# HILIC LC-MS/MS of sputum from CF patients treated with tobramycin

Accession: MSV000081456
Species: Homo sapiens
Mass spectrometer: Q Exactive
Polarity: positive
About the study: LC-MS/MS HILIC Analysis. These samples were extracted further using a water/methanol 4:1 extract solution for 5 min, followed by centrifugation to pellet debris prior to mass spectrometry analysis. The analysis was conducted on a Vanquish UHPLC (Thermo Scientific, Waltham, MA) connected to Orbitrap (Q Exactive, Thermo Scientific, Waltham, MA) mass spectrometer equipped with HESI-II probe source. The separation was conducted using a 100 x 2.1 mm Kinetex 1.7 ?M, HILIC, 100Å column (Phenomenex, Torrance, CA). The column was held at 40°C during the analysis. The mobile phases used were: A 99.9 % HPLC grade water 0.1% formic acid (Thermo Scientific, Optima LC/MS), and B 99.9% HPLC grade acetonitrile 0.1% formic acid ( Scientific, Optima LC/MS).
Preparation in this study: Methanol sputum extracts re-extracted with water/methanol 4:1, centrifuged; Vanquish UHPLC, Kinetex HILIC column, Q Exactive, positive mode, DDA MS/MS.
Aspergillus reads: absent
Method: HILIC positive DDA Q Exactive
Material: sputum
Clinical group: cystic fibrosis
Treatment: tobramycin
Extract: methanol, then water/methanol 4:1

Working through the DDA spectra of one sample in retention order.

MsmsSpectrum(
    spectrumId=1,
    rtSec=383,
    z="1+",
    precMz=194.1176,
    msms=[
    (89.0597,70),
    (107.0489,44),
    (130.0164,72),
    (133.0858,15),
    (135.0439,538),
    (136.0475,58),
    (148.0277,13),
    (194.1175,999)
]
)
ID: Ion formula C11H16NO2+; adduct and structure open. Confidence 0.99.
Peak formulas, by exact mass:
- 194.1175 precursor
- 135.0439 C8H7O2+ (loss of C3H9N)
- 107.0489 C7H7O+ (loss of C4H9NO)

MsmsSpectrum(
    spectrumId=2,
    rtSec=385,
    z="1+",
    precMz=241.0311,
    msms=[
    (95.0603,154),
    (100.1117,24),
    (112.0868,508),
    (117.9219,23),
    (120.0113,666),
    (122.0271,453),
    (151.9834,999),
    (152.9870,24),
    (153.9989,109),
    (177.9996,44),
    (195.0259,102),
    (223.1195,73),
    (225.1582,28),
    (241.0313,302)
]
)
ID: C6H12N2O4S2, seen as [M+H]+; assigned to Cystine, NC(CSSCC(N)C(=O)O)C(=O)O. Likely class: Carboxylic acids and derivatives. Confidence 0.98.
Structure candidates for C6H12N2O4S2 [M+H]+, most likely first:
- 0.98 Cystine, NC(CSSCC(N)C(=O)O)C(=O)O
- 0.02 not listed
Peak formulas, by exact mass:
- 241.0313 precursor
- 195.0259 C5H11N2O2S2+ (loss of CH2O2)
- 177.9996 C5H8NO2S2+ (loss of CH5NO2)
- 153.9989 C3H8NO2S2+ (loss of C3H5NO2)
- 151.9834 C3H6NO2S2+ (loss of C3H7NO2)
- 122.0271 C3H8NO2S+ (loss of C3H5NO2S)
- 120.0113 C3H6NO2S+ (loss of C3H7NO2S)
- 95.0603 C5H7N2+ (loss of CH6O4S2)

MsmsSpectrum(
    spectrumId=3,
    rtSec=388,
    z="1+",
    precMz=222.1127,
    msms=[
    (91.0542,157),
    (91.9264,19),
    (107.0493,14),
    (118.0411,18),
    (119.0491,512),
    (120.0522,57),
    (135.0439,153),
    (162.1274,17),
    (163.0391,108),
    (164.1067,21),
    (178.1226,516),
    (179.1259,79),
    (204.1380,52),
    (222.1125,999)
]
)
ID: Ion formula C12H16NO3+; adduct and structure open. Confidence 1.00.
Peak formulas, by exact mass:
- 222.1125 precursor
- 178.1226 C11H16NO+ (loss of CO2)
- 164.1067 C10H14NO+ (loss of C2H2O2)
- 163.0391 C9H7O3+ (loss of C3H9N)
- 135.0439 C8H7O2+ (loss of C4H9NO)
- 119.0491 C8H7O+ (loss of C4H9NO2)
- 91.0542 C7H7+ (loss of C5H9NO3)

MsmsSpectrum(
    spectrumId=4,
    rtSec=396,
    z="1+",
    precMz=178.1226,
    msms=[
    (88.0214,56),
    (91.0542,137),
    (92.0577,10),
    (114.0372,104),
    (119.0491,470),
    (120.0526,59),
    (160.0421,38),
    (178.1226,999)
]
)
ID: Ion formula C11H16NO+; adduct and structure open. Confidence 1.00.
Peak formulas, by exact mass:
- 178.1226 precursor
- 119.0491 C8H7O+ (loss of C3H9N)
- 91.0542 C7H7+ (loss of C4H9NO)

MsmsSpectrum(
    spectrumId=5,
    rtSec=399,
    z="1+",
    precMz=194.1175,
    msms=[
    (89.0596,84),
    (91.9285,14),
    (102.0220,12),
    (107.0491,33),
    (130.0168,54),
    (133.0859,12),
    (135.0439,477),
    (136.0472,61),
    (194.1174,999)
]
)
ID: Ion formula C11H16NO2+; adduct and structure open. Confidence 0.99.
Peak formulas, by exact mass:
- 194.1174 precursor
- 135.0439 C8H7O2+ (loss of C3H9N)
- 107.0491 C7H7O+ (loss of C4H9NO)

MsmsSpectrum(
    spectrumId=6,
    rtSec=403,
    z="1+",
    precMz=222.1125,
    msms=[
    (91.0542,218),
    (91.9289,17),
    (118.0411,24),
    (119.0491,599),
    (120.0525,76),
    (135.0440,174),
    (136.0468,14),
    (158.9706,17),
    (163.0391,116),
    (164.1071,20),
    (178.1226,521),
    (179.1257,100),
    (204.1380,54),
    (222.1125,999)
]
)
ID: Ion formula C12H16NO3+; adduct and structure open. Confidence 1.00.
Peak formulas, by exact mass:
- 222.1125 precursor
- 178.1226 C11H16NO+ (loss of CO2)
- 163.0391 C9H7O3+ (loss of C3H9N)
- 135.0440 C8H7O2+ (loss of C4H9NO)
- 119.0491 C8H7O+ (loss of C4H9NO2)
- 91.0542 C7H7+ (loss of C5H9NO3)

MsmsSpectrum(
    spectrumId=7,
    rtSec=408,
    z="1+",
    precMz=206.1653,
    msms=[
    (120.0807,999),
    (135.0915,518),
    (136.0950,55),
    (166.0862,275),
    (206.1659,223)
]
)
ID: Ion formula C12H20N3+; adduct and structure open. Confidence 0.96.
Peak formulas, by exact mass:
- 206.1659 precursor
- 135.0915 C8H11N2+ (loss of C4H9N)
- 120.0807 C8H10N+ (loss of C4H10N2)

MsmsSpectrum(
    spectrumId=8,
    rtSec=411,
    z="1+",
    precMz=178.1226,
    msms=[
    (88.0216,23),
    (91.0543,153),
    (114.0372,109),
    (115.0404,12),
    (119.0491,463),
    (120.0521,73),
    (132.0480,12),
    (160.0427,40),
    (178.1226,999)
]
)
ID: Ion formula C11H16NO+; adduct and structure open. Confidence 1.00.
Peak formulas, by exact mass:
- 178.1226 precursor
- 119.0491 C8H7O+ (loss of C3H9N)
- 91.0543 C7H7+ (loss of C4H9NO)

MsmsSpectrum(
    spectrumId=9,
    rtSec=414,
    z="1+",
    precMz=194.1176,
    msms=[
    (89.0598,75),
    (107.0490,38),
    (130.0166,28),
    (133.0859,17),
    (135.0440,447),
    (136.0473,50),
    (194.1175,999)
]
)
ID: Ion formula C11H16NO2+; adduct and structure open. Confidence 0.99.
Peak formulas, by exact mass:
- 194.1175 precursor
- 135.0440 C8H7O2+ (loss of C3H9N)
- 107.0490 C7H7O+ (loss of C4H9NO)

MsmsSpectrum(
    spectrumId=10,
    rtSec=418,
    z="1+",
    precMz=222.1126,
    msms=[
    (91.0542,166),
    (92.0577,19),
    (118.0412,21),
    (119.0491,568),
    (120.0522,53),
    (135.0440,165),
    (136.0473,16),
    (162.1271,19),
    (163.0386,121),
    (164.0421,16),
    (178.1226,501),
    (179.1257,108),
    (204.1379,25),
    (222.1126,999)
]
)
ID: Ion formula C12H16NO3+; adduct and structure open. Confidence 1.00.
Peak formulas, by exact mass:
- 222.1126 precursor
- 178.1226 C11H16NO+ (loss of CO2)
- 163.0386 C9H7O3+ (loss of C3H9N)
- 135.0440 C8H7O2+ (loss of C4H9NO)
- 119.0491 C8H7O+ (loss of C4H9NO2)
- 91.0542 C7H7+ (loss of C5H9NO3)

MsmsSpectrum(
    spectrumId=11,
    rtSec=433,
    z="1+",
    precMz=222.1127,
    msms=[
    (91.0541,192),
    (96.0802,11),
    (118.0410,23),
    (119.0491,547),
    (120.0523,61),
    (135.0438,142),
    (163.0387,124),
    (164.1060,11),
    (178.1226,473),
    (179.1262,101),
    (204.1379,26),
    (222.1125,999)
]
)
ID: Ion formula C12H16NO3+; adduct and structure open. Confidence 1.00.
Peak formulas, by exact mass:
- 222.1125 precursor
- 178.1226 C11H16NO+ (loss of CO2)
- 163.0387 C9H7O3+ (loss of C3H9N)
- 135.0438 C8H7O2+ (loss of C4H9NO)
- 119.0491 C8H7O+ (loss of C4H9NO2)
- 91.0541 C7H7+ (loss of C5H9NO3)

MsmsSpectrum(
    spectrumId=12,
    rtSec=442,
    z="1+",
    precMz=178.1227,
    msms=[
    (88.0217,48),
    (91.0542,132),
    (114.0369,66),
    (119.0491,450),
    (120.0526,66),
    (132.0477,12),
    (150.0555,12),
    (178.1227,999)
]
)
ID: Ion formula C11H16NO+; adduct and structure open. Confidence 1.00.
Peak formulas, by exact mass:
- 178.1227 precursor
- 119.0491 C8H7O+ (loss of C3H9N)
- 91.0542 C7H7+ (loss of C4H9NO)
